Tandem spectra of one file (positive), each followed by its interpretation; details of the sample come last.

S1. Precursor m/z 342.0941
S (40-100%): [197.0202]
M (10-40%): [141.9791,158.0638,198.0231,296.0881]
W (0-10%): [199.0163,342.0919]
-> Ion C14H20N3O3S2+, likely [M+H]+ of C14H19N3O3S2; structure open. Class: Carboxylic acids and derivatives. Retention time: 4.6 min.
Peaks: 141.9791 = C5H4NS2+; 158.0638 = C7H12NOS+; 197.0202 = C8H9N2S2+; 199.0163 = C7H7N2O3S+; 296.0881 = C13H18N3OS2+ (CH2O2 lost); 342.0919 = C14H20N3O3S2+ (precursor)
Chance of each structure for C14H19N3O3S2 [M+H]+: CCc1nc(C2=NC(C(=O)NC(C(=O)O)C(C)C)CS2)cs1 (in silico): 0.11; other: 0.89

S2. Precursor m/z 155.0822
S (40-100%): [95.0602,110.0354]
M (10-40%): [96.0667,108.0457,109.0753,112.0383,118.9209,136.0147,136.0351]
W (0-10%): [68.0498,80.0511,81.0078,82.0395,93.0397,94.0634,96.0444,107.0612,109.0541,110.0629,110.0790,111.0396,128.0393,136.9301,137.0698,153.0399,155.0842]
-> Ion C7H11N2O2+, likely [M+H]+ of C7H10N2O2; structure open. Retention time: 0.3 min.
Peaks: 68.0498 = C4H6N+ (C3H5NO2 lost); 80.0511 = C5H6N+ (C2H5NO2 lost); 81.0078 = C3HN2O+ (C4H10O lost); 95.0602 = C5H7N2+ (C2H4O2 lost); 96.0444 = C5H6NO+ (C2H5NO lost); 107.0612 = C6H7N2+ (CH4O2 lost); 108.0457 = C6H6NO+ (CH5NO lost); 109.0753 = C6H9N2+ (CH2O2 lost); 112.0383 = C5H6NO2+ (C2H5N lost); 137.0698 = C7H9N2O+ (H2O lost)

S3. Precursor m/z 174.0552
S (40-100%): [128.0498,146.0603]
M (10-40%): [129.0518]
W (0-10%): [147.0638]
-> Ion formula C10H8NO2+; adduct and structure open. Retention time: 1.4 min.
Peaks: 128.0498 = C9H6N+ (CH2O2 lost); 146.0603 = C9H8NO+ (CO lost)
Chance of each structure for C10H9NO3 [M+H-H2O]+: (2-oxo-2,3-dihydro-1H-indol-3-yl)acetic acid, O=C(O)CC1C(O)=Nc2ccccc21: 0.30; other: 0.70

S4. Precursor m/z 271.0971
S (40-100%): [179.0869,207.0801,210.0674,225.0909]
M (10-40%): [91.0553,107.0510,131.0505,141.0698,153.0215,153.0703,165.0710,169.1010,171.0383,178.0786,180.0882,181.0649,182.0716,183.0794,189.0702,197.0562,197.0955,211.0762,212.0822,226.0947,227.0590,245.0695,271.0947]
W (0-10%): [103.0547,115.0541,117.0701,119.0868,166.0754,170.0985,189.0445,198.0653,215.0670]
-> Ion C16H15O4+, likely [M+H]+ of C16H14O4; structure open. Retention time: 3.5 min.
Peaks: 91.0553 = C7H7+; 103.0547 = C8H7+; 107.0510 = C7H7O+; 115.0541 = C9H7+; 117.0701 = C9H9+; 119.0868 = C9H11+; 131.0505 = C9H7O+; 141.0698 = C11H9+; 153.0703 = C12H9+; 165.0710 = C13H9+; 169.1010 = C13H13+; 179.0869 = C14H11+ (C2H4O4 lost); 181.0649 = C13H9O+ (C3H6O3 lost); 183.0794 = C13H11O+ (C3H4O3 lost); 189.0702 = C15H9+ (CH6O4 lost); 197.0955 = C14H13O+ (C2H2O3 lost); 207.0801 = C15H11O+ (CH2O2 + H2O lost); 211.0762 = C14H11O2+ (C2H4O2 lost); 225.0909 = C15H13O2+ (CH2O2 lost); 271.0947 = C16H15O4+ (precursor)

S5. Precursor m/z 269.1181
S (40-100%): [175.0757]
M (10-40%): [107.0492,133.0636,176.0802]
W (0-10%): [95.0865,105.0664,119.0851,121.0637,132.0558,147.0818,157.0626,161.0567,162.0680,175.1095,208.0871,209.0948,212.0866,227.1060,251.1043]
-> Ion formula C17H17O3+; adduct and structure open. Retention time: 4.3 min.
Peaks: 95.0865 = C7H11+; 107.0492 = C7H7O+; 119.0851 = C9H11+; 121.0637 = C8H9O+; 133.0636 = C9H9O+; 147.0818 = C10H11O+; 175.0757 = C11H11O2+ (C6H6O lost); 209.0948 = C15H13O+ (C2H4O2 lost); 227.1060 = C15H15O2+ (C2H2O lost); 251.1043 = C17H15O2+ (H2O lost)
Chance of each structure for C17H18O4 [M+H-H2O]+: Diphenolic acid, CC(CCC(=O)O)(c1ccc(O)cc1)c1ccc(O)cc1: 0.30; other: 0.70

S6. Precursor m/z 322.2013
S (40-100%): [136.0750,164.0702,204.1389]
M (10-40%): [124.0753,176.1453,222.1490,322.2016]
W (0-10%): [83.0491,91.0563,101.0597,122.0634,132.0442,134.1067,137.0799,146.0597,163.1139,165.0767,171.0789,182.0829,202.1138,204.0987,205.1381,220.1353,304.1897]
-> Ion formula C18H28NO4+; adduct and structure open. Retention time: 3.2 min.
Peaks: 83.0491 = C5H7O+; 91.0563 = C7H7+; 101.0597 = C5H9O2+; 124.0753 = C7H10NO+; 132.0442 = C8H6NO+; 136.0750 = C8H10NO+; 146.0597 = C9H8NO+; 163.1139 = C11H15O+; 164.0702 = C9H10NO2+; 171.0789 = C12H11O+; 176.1453 = C12H18N+; 182.0829 = C9H12NO3+; 204.1389 = C13H18NO+; 220.1353 = C13H18NO2+; 222.1490 = C13H20NO2+; 304.1897 = C18H26NO3+ (H2O lost); 322.2016 = C18H28NO4+ (precursor)

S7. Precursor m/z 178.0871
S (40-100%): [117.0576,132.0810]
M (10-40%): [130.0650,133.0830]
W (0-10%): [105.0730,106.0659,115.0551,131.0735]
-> Ion C10H12NO2+, likely [M+H]+ of C10H11NO2; structure open. Retention time: 2.9 min.
Peaks: 106.0659 = C7H8N+ (C3H4O2 lost); 115.0551 = C9H7+ (CH5NO2 lost); 130.0650 = C9H8N+ (CH4O2 lost); 132.0810 = C9H10N+ (CH2O2 lost)
Chance of each structure for C10H11NO2 [M+H]+: 1,2,3,4-tetrahydroquinoline-2-carboxylic acid, O=C(O)C1CCc2ccccc2N1: 0.44; 1,2,3,4-tetrahydroquinolin-2-yl formate, O=COC1CCc2ccccc2N1: 0.04; other: 0.52

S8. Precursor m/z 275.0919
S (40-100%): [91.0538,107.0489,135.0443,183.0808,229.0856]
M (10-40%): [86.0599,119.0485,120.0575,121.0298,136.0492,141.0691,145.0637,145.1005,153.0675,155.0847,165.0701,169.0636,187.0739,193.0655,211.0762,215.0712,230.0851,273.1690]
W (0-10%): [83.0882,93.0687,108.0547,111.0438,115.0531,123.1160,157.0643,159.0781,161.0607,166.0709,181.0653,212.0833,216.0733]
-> Ion C15H15O5+, likely [M+H]+ of C15H14O5; structure open. Retention time: 3.3 min.
Peaks: 91.0538 = C7H7+; 93.0687 = C7H9+; 107.0489 = C7H7O+; 111.0438 = C6H7O2+; 115.0531 = C9H7+; 119.0485 = C8H7O+; 121.0298 = C7H5O2+; 135.0443 = C8H7O2+; 141.0691 = C11H9+; 145.0637 = C10H9O+; 145.1005 = C11H13+; 155.0847 = C12H11+; 157.0643 = C11H9O+; 161.0607 = C10H9O2+; 165.0701 = C13H9+; 169.0636 = C12H9O+; 181.0653 = C13H9O+ (C2H6O4 lost); 183.0808 = C13H11O+ (C2H4O4 lost); 187.0739 = C12H11O2+ (C3H4O3 lost); 193.0655 = C14H9O+ (CH6O4 lost); 211.0762 = C14H11O2+ (CH2O2 + H2O lost); 215.0712 = C13H11O3+ (C2H4O2 lost); 229.0856 = C14H13O3+ (CH2O2 lost)
Chance of each structure for C15H14O5 [M+H]+: O=C(O)C(Cc1ccc(O)cc1)c1cc(O)cc(O)c1 (in silico): 0.06; 3-(2,4-dihydroxyphenyl)-2-(4-hydroxyphenyl)propanoic acid, O=C(O)C(Cc1ccc(O)cc1O)c1ccc(O)cc1: 0.03; O=C(O)C(Cc1cccc(O)c1)c1cc(O)cc(O)c1 (in silico): 0.03; other: 0.88

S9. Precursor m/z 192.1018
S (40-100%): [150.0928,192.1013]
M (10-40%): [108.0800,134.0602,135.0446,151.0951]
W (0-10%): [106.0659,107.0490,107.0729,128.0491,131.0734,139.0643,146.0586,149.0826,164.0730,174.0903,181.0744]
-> Ion formula C11H14NO2+; adduct and structure open. Retention time: 2.6 min.
Peaks: 106.0659 = C7H8N+ (C4H6O2 lost); 107.0490 = C7H7O+ (C4H7NO lost); 108.0800 = C7H10N+ (C4H4O2 lost); 128.0491 = C9H6N+ (C2H8O2 lost); 134.0602 = C8H8NO+ (C3H6O lost); 135.0446 = C8H7O2+ (C3H7N lost); 146.0586 = C9H8NO+ (C2H6O lost); 150.0928 = C9H12NO+ (C2H2O lost); 174.0903 = C11H12NO+ (H2O lost); 192.1013 = C11H14NO2+ (precursor)

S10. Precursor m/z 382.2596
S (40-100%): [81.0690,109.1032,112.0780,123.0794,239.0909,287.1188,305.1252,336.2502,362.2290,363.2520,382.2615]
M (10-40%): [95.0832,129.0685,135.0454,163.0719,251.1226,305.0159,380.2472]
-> No confident match or formula. Retention time: 4.7 min.

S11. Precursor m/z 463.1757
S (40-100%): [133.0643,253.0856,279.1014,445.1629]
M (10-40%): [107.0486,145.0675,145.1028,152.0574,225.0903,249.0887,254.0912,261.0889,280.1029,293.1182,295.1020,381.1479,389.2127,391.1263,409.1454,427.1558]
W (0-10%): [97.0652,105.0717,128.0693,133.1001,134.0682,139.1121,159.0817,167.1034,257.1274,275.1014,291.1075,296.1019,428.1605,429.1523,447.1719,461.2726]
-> Ion formula C27H27O7+; adduct and structure open. Retention time: 4.5 min.
Peaks: 97.0652 = C6H9O+; 105.0717 = C8H9+; 107.0486 = C7H7O+; 133.0643 = C9H9O+; 133.1001 = C10H13+; 139.1121 = C9H15O+; 145.1028 = C11H13+; 159.0817 = C11H11O+; 225.0903 = C15H13O2+; 249.0887 = C17H13O2+; 253.0856 = C16H13O3+; 261.0889 = C18H13O2+; 279.1014 = C18H15O3+; 293.1182 = C19H17O3+; 381.1479 = C26H21O3+ (CH6O4 lost); 409.1454 = C27H21O4+ (3 H2O lost); 427.1558 = C27H23O5+ (2 H2O lost); 445.1629 = C27H25O6+ (H2O lost)

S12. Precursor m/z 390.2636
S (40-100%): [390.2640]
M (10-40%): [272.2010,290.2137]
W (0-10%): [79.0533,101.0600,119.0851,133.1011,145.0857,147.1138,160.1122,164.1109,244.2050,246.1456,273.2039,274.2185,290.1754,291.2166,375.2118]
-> Ion C23H36NO4+, likely [M+H]+ of C23H35NO4; structure open. Retention time: 4.5 min.
Peaks: 79.0533 = C6H7+; 101.0600 = C5H9O2+; 119.0851 = C9H11+; 133.1011 = C10H13+; 145.0857 = C7H13O3+; 160.1122 = C11H14N+; 244.2050 = C17H26N+; 272.2010 = C18H26NO+; 274.2185 = C18H28NO+; 290.1754 = C17H24NO3+; 290.2137 = C18H28NO2+; 390.2640 = C23H36NO4+ (precursor)

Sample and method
Organism: Ceratotherium simum simum
MS platform: maXis
Preparation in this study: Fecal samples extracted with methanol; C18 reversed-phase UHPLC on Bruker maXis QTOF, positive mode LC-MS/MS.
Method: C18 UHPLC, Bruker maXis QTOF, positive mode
Extract: methanol
Material: feces
Dataset: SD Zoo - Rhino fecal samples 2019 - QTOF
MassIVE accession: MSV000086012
